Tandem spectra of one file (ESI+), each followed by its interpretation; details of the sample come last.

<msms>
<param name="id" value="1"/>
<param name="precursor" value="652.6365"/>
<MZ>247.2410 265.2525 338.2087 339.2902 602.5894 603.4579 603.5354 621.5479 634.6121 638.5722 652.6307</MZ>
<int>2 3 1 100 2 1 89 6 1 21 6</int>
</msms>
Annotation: Unassigned. RT 8.1 min.

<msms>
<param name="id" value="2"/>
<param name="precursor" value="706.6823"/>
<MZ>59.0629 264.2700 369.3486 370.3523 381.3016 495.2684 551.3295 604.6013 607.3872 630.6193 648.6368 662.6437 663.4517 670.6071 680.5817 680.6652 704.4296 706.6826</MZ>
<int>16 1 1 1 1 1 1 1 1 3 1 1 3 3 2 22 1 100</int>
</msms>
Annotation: No confident match or formula. RT 8.5 min.

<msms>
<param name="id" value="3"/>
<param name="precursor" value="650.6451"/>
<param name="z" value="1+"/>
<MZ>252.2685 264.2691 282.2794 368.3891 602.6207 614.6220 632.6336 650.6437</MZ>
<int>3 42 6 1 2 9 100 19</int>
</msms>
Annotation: Level 3: Cer 18:1;O2/24:0 | C42H83NO3 | [M+H]+. Double-bond positions are not determined. RT 9.0 min.
Peak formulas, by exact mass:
264.2691: C18H34N+
282.2794: C18H36NO+
614.6220: C42H80NO+ (loss of 2 H2O)
632.6336: C42H82NO2+ (loss of H2O)
650.6437: C42H84NO3+ (precursor)

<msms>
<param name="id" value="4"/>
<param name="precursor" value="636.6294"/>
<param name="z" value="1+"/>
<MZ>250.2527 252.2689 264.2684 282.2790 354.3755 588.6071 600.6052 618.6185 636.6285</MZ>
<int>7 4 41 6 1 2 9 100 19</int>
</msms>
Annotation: Lipid: Cer 18:1;O2/23:0 (C41H81NO3, [M+H]+). RT 8.8 min.
Peak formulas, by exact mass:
250.2527: C17H32N+
264.2684: C18H34N+
282.2790: C18H36NO+
618.6185: C41H80NO2+ (loss of H2O)
636.6285: C41H82NO3+ (precursor)

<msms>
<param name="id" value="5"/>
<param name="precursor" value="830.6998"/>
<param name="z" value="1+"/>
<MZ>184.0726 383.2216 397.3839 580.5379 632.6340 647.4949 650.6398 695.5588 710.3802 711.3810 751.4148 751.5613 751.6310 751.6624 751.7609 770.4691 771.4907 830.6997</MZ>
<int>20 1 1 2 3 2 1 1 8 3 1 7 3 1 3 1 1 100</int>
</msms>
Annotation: [M+H]+ of PC O-40:1, C48H96NO7P (rule-based lipid annotation). RT 9.0 min.
Peak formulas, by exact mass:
632.6340: C42H82NO2+
830.6997: C48H97NO7P+ (precursor)

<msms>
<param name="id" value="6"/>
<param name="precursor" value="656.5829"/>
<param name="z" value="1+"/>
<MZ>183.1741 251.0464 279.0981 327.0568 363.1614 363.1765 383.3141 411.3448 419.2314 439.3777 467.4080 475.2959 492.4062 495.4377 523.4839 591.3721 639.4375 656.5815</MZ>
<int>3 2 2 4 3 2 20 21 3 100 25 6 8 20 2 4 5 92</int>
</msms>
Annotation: triacylglycerol; TG 36:0; C39H74O6; [M+NH4]+. RT 8.7 min.
Peak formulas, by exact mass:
383.3141: C23H43O4+
439.3777: C27H51O4+
467.4080: C29H55O4+
656.5815: C39H78NO6+ (precursor)

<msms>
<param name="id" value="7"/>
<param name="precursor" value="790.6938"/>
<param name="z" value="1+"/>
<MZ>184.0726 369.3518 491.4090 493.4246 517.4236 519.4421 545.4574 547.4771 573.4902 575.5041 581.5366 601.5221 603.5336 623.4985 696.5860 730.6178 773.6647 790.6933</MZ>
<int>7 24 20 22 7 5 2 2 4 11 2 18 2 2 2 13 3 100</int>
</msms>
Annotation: [M+NH4]+ of TG 46:3, C49H88O6 (rule-based lipid annotation). RT 9.7 min.
Peak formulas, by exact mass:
369.3518: C27H45+
491.4090: C31H55O4+
493.4246: C31H57O4+
517.4236: C33H57O4+
519.4421: C33H59O4+
545.4574: C35H61O4+
573.4902: C37H65O4+
575.5041: C37H67O4+
601.5221: C39H69O4+
603.5336: C39H71O4+
773.6647: C49H89O6+ (loss of NH3)
790.6933: C49H92NO6+ (precursor)

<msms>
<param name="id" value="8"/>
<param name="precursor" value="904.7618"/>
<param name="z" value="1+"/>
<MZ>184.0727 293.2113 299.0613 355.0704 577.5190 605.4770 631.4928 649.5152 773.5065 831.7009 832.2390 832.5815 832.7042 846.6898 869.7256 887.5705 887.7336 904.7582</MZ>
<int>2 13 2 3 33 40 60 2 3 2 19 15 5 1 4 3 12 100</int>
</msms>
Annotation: Level 3: C55H98O8 | [M+NH4]+ | TG 52:4;O2 or isomer. RT 9.1 min.
Peak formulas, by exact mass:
293.2113: C18H29O3+
577.5190: C37H69O4+
605.4770: C37H65O6+
631.4928: C39H67O6+
887.7336: C55H99O8+ (loss of NH3)
904.7582: C55H102NO8+ (precursor)

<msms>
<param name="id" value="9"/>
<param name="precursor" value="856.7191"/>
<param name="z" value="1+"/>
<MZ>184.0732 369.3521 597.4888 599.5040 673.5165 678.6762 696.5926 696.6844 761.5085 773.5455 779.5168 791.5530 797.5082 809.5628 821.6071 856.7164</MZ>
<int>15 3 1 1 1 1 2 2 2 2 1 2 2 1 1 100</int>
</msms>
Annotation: Level 3: PC O-42:2 | C50H98NO7P | [M+H]+. RT 9.2 min.
Peak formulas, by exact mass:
369.3521: C27H45+
597.4888: C32H70O7P+
673.5165: C38H74O7P+
678.6762: C44H88NO3+
696.5926: C38H83NO7P+
856.7164: C50H99NO7P+ (precursor)

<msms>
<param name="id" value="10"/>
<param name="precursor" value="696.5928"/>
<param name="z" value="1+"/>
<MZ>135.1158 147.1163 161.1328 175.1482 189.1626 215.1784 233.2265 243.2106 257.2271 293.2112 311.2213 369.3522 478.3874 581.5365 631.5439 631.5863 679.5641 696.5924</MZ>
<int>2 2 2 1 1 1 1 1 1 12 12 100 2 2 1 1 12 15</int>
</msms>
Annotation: Ion C45H78NO4+, likely [M+NH4]+ of C45H74O4; structure open. RT 8.9 min.
Peak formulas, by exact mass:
293.2112: C18H29O3+
311.2213: C18H31O4+
369.3522: C27H45+
679.5641: C45H75O4+ (loss of NH3)
696.5924: C45H78NO4+ (precursor)

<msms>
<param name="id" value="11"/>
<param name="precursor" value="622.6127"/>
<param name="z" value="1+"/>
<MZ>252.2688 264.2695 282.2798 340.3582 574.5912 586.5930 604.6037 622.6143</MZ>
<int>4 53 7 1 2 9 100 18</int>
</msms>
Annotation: Lipid: Cer 18:1;O2/22:0 (C40H79NO3, [M+H]+). RT 8.5 min.
Peak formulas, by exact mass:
252.2688: C17H34N+
264.2695: C18H34N+
282.2798: C18H36NO+
586.5930: C40H76NO+ (loss of 2 H2O)
604.6037: C40H78NO2+ (loss of H2O)
622.6143: C40H80NO3+ (precursor)

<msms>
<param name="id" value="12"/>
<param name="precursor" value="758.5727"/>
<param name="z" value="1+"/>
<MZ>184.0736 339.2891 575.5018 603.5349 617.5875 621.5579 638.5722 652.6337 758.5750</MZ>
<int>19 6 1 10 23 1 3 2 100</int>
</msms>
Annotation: phosphatidylcholine; PC 34:2; C42H80NO8P; [M+H]+. RT 8.1 min.
Peak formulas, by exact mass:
339.2891: C21H39O3+
603.5349: C39H71O4+
617.5875: C41H77O3+
638.5722: C39H76NO5+
758.5750: C42H81NO8P+ (precursor)

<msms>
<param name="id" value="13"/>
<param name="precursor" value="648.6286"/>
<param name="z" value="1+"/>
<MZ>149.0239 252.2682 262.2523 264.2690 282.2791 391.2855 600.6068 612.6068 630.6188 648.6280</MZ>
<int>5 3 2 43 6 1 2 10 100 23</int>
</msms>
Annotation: Head-group and chain ions give ceramide: Cer 18:1;O2/24:1, C42H81NO3, [M+H]+. RT 8.6 min.
Peak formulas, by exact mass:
264.2690: C18H34N+
282.2791: C18H36NO+
612.6068: C42H78NO+ (loss of 2 H2O)
630.6188: C42H80NO2+ (loss of H2O)
648.6280: C42H82NO3+ (precursor)

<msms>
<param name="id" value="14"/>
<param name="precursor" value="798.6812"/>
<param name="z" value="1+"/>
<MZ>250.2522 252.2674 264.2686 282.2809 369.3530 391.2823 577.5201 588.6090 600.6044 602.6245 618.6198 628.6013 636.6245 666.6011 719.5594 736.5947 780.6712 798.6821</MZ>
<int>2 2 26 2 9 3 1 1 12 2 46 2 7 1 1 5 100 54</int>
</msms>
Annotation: Ion C47H92NO8+, likely [M+H]+ of C47H91NO8; structure open. RT 8.2 min.
Peak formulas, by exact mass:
264.2686: C18H34N+
369.3530: C27H45+
618.6198: C41H80NO2+
780.6712: C47H90NO7+ (loss of H2O)
798.6821: C47H92NO8+ (precursor)

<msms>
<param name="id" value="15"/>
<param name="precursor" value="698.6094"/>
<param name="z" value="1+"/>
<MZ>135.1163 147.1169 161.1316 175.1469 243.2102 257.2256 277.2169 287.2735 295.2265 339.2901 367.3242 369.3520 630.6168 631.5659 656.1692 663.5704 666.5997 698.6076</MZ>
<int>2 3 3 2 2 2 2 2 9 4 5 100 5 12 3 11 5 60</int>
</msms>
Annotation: Ion C45H80NO4+, likely [M+NH4]+ of C45H76O4; structure open. RT 8.6 min.
Peak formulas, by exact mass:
295.2265: C18H31O3+
369.3520: C27H45+
631.5659: C41H75O4+ (loss of C4H5N)
663.5704: C45H75O3+ (loss of H2O + NH3)
698.6076: C45H80NO4+ (precursor)

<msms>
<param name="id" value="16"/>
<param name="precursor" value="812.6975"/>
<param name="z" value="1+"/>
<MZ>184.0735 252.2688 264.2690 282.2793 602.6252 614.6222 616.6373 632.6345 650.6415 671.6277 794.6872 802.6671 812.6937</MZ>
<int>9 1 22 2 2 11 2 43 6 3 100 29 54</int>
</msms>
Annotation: Ion C48H94NO8+, likely [M+H]+ of C48H93NO8; structure open. Likely class: Sphingolipids. RT 8.4 min.
Peak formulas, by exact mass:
264.2690: C18H34N+
614.6222: C42H80NO+
632.6345: C42H82NO2+
794.6872: C48H92NO7+ (loss of H2O)
812.6937: C48H94NO8+ (precursor)

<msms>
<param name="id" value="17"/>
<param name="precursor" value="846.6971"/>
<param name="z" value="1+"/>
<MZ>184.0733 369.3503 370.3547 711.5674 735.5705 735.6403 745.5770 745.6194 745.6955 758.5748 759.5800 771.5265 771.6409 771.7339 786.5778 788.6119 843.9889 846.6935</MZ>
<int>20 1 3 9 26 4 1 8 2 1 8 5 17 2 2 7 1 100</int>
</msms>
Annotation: Level 3: PC 40:0 | C48H96NO8P | [M+H]+. RT 9.2 min.
Peak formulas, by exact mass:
369.3503: C27H45+
735.6403: C46H88O4P+
745.5770: C42H82O8P+
846.6935: C48H97NO8P+ (precursor)

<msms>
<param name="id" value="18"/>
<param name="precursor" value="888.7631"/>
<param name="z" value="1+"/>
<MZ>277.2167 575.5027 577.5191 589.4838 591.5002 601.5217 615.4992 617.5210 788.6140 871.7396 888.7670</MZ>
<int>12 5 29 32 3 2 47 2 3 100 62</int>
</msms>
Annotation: Ion C55H102NO7+, likely [M+NH4]+ of C55H98O7; structure open. RT 9.5 min.
Peak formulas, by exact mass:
277.2167: C18H29O2+
575.5027: C37H67O4+
577.5191: C37H69O4+
589.4838: C37H65O5+
615.4992: C39H67O5+
871.7396: C55H99O7+ (loss of NH3)
888.7670: C55H102NO7+ (precursor)

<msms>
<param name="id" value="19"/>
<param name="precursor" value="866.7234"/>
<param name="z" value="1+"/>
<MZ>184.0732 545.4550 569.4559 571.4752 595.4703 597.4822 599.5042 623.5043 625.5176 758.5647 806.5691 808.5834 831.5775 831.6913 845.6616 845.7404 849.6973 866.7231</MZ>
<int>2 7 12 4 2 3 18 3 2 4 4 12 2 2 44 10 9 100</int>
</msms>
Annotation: Level 3: TG 52:7 | C55H92O6 | [M+NH4]+. RT 9.7 min.
Peak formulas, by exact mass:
545.4550: C35H61O4+
569.4559: C37H61O4+
571.4752: C37H63O4+
595.4703: C39H63O4+
599.5042: C39H67O4+
623.5043: C41H67O4+
625.5176: C41H69O4+
831.6913: C55H91O5+ (loss of H2O + NH3)
849.6973: C55H93O6+ (loss of NH3)
866.7231: C55H96NO6+ (precursor)

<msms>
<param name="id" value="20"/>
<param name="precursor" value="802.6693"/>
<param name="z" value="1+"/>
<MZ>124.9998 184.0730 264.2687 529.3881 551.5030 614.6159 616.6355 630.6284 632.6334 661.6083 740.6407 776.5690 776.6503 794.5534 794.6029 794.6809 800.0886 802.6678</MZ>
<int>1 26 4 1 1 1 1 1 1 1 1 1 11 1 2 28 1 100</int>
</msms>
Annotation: ether phosphatidylcholine; PC O-38:1; C46H92NO7P; [M+H]+. RT 8.4 min.
Peak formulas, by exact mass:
264.2687: C18H34N+
776.6503: C44H91NO7P+ (loss of C2H2)
802.6678: C46H93NO7P+ (precursor)

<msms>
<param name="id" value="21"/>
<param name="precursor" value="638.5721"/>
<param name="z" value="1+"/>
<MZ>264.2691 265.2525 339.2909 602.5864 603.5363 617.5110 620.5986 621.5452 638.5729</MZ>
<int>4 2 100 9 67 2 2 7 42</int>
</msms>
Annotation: [M+NH4]+ of DG 18:1_18:1, C39H72O5 (rule-based lipid annotation). RT 8.1 min.
Peak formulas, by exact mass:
339.2909: C21H39O3+
603.5363: C39H71O4+ (loss of H2O + NH3)
621.5452: C39H73O5+ (loss of NH3)
638.5729: C39H76NO5+ (precursor)

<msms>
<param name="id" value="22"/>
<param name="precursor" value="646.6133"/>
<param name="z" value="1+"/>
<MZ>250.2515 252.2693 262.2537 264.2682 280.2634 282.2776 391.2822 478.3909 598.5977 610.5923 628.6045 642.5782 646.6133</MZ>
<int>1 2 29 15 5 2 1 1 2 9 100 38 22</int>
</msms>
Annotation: Ion C42H80NO3+, likely [M+H]+ of C42H79NO3; structure open. RT 8.1 min.
Peak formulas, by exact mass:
262.2537: C18H32N+
264.2682: C18H34N+
280.2634: C18H34NO+
610.5923: C42H76NO+ (loss of 2 H2O)
628.6045: C42H78NO2+ (loss of H2O)
646.6133: C42H80NO3+ (precursor)

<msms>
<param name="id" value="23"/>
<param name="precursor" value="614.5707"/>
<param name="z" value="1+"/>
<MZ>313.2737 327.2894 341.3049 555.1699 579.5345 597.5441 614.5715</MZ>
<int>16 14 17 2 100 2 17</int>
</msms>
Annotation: Best ion formula, uncertain: C37H76NO5+. RT 8.5 min.
Peak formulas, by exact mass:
313.2737: C19H37O3+
327.2894: C20H39O3+
341.3049: C21H41O3+
579.5345: C37H71O4+ (loss of H2O + NH3)
614.5715: C37H76NO5+ (precursor)

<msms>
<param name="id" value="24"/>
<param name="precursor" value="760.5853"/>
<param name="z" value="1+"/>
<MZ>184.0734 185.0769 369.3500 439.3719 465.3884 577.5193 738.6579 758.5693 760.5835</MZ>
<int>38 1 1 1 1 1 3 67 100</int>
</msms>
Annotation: [M+H]+ of PC 34:1, C42H82NO8P (rule-based lipid annotation). Only the total of carbons and double bonds is known. RT 9.6 min.

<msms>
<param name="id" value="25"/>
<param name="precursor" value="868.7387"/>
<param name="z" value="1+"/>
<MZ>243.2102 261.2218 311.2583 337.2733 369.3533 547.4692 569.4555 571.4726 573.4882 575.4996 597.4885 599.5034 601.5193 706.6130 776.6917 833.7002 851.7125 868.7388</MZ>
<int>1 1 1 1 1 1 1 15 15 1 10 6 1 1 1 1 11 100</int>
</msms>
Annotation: Level 3: TG 52:6 | C55H94O6 | [M+NH4]+. RT 9.9 min.
Peak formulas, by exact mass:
243.2102: C18H27+
261.2218: C18H29O+
311.2583: C19H35O3+
337.2733: C21H37O3+
369.3533: C27H45+
569.4555: C37H61O4+
571.4726: C37H63O4+
573.4882: C37H65O4+
597.4885: C39H65O4+
599.5034: C39H67O4+
601.5193: C39H69O4+
706.6130: C47H80NO3+
776.6917: C52H90NO3+ (loss of C3H8O3)
833.7002: C55H93O5+ (loss of H2O + NH3)
851.7125: C55H95O6+ (loss of NH3)
868.7388: C55H98NO6+ (precursor)

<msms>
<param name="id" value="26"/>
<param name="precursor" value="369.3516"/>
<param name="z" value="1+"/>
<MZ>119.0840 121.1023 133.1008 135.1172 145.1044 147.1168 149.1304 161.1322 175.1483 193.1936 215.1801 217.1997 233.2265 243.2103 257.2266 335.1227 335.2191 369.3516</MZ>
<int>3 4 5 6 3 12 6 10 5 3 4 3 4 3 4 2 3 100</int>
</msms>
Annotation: The ion is C27H45+. Possibly formed in the source. RT 8.8 min.
Peak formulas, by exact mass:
121.1023: C9H13+
133.1008: C10H13+
135.1172: C10H15+
147.1168: C11H15+
161.1322: C12H17+
175.1483: C13H19+
215.1801: C16H23+
233.2265: C17H29+
243.2103: C18H27+
257.2266: C19H29+
369.3516: C27H45+ (precursor)

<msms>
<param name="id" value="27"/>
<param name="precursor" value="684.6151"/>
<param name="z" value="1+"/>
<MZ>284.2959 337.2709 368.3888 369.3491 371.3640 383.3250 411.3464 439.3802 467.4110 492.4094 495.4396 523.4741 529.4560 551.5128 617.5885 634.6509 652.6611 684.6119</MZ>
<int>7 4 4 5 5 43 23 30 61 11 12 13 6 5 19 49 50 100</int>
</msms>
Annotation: Level 3: TG 38:0 | C41H78O6 | [M+NH4]+. Sum composition; the individual chains are not resolved. RT 9.2 min.
Peak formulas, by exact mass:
284.2959: C18H38NO+
368.3888: C24H50NO+
411.3464: C25H47O4+
439.3802: C27H51O4+
467.4110: C29H55O4+
495.4396: C31H59O4+
523.4741: C33H63O4+
684.6119: C41H82NO6+ (precursor)

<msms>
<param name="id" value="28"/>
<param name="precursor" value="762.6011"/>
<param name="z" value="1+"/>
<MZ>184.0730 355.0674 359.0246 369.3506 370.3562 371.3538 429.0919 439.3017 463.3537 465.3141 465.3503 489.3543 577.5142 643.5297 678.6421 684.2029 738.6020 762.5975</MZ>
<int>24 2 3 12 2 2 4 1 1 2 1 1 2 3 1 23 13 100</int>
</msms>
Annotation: [M+H]+ of PC 34:0, C42H84NO8P (rule-based lipid annotation). RT 8.1 min.
Peak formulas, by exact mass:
369.3506: C27H45+
463.3537: C25H52O5P+
643.5297: C41H71O5+
762.5975: C42H85NO8P+ (precursor)

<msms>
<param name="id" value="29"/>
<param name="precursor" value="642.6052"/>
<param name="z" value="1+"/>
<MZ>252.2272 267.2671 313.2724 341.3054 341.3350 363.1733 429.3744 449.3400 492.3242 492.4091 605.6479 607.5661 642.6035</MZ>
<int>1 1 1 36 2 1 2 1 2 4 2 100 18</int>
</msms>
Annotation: [M+NH4]+ of DG 18:0_18:0, C39H76O5 (rule-based lipid annotation). RT 8.9 min.
Peak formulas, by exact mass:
341.3054: C21H41O3+
607.5661: C39H75O4+ (loss of H2O + NH3)
642.6035: C39H80NO5+ (precursor)

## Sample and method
Source: Mus musculus
Study design: Mouse dams were fed control, Mediterranean or Western high-fat diets, with or without bisphenol A, before and during pregnancy and lactation. Offspring were weaned onto control diet and their plasma was profiled by untargeted LC-MS at 10 months. The study asks whether prenatal diet affects metabolic programming.
This injection: time: 10 months; treatment: maternal Western high-fat diet, no BPA; material: plasma
Project: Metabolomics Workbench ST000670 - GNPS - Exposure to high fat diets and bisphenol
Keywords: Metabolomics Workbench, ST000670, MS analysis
